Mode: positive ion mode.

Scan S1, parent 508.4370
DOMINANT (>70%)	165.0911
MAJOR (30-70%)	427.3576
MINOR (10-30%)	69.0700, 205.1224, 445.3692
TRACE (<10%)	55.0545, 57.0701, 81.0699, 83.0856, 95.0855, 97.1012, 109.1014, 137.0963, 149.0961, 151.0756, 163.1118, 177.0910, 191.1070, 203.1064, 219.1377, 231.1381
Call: Composition C31H58NO4+; not identified further. Class: Prenol lipids. tR 537 s.
Peak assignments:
445.3692 C29H49O3+
427.3576 C29H47O2+
205.1224 C13H17O2+
203.1064 C13H15O2+
191.1070 C12H15O2+
177.0910 C11H13O2+
165.0911 C10H13O2+
163.1118 C11H15O+
151.0756 C9H11O2+
149.0961 C10H13O+
109.1014 C8H13+
97.1012 C7H13+
95.0855 C7H11+
83.0856 C6H11+
81.0699 C6H9+
69.0700 C5H9+
57.0701 C4H9+
55.0545 C4H7+

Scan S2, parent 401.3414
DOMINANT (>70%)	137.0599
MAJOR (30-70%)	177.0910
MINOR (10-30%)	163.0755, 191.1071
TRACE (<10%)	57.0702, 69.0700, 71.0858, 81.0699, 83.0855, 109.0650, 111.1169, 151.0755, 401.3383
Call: Composition C27H45O2+; not identified further. Class: Prenol lipids. tR 538 s.
Peak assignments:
401.3383 precursor
191.1071 C12H15O2+
177.0910 C11H13O2+
163.0755 C10H11O2+
151.0755 C9H11O2+
137.0599 C8H9O2+
109.0650 C7H9O+
83.0855 C6H11+
81.0699 C6H9+
69.0700 C5H9+
57.0702 C4H9+
Chance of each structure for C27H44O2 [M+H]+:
CC(=CCCC1(C)CCc2cc(O)cc(C)c2O1)CCCC(C)CCCC(C)C, p=0.30
none of these, p=0.70

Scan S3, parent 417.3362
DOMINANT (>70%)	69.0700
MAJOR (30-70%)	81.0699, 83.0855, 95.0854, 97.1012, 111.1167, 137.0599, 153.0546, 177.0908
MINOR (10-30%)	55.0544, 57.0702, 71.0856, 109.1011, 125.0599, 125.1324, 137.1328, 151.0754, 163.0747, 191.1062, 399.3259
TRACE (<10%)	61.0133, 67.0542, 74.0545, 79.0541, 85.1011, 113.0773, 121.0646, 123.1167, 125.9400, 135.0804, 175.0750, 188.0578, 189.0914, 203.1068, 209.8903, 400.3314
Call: Composition C27H45O3+; not identified further. Class: Prenol lipids. tR 538 s.
Peak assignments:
399.3259 C27H43O2+
203.1068 C13H15O2+
191.1062 C12H15O2+
189.0914 C12H13O2+
177.0908 C11H13O2+
175.0750 C11H11O2+
163.0747 C10H11O2+
153.0546 C8H9O3+
151.0754 C9H11O2+
137.1328 C10H17+
137.0599 C8H9O2+
135.0804 C9H11O+
125.1324 C9H17+
125.0599 C7H9O2+
123.1167 C9H15+
121.0646 C8H9O+
111.1167 C8H15+
109.1011 C8H13+
97.1012 C7H13+
95.0854 C7H11+
85.1011 C6H13+
83.0855 C6H11+
81.0699 C6H9+
79.0541 C6H7+
71.0856 C5H11+
69.0700 C5H9+
67.0542 C5H7+
57.0702 C4H9+
55.0544 C4H7+

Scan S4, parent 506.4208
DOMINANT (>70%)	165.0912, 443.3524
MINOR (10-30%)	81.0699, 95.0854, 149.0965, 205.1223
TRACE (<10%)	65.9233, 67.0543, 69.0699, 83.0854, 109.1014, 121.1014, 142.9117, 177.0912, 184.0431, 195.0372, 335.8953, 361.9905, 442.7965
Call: Best ion formula, uncertain: C31H56NO4+. tR 539 s.
Peak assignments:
443.3524 C29H47O3+
205.1223 C13H17O2+
177.0912 C11H13O2+
165.0912 C10H13O2+
149.0965 C10H13O+
121.1014 C9H13+
109.1014 C8H13+
95.0854 C7H11+
83.0854 C6H11+
81.0699 C6H9+
69.0699 C5H9+
67.0543 C5H7+

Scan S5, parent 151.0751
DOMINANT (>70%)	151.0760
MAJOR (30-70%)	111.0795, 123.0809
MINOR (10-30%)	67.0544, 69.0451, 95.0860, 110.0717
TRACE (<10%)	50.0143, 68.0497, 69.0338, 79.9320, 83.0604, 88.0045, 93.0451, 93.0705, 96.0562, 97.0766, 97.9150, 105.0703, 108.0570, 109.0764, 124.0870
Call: Composition C9H11O2+; not identified further. tR 552 s.
Peak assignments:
151.0760 precursor
123.0809 C8H11O+
105.0703 C8H9+
95.0860 C7H11+
93.0705 C7H9+
69.0338 C4H5O+
67.0544 C5H7+

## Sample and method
Species: Mus musculus
Mass spectrometer: Q Exactive
Study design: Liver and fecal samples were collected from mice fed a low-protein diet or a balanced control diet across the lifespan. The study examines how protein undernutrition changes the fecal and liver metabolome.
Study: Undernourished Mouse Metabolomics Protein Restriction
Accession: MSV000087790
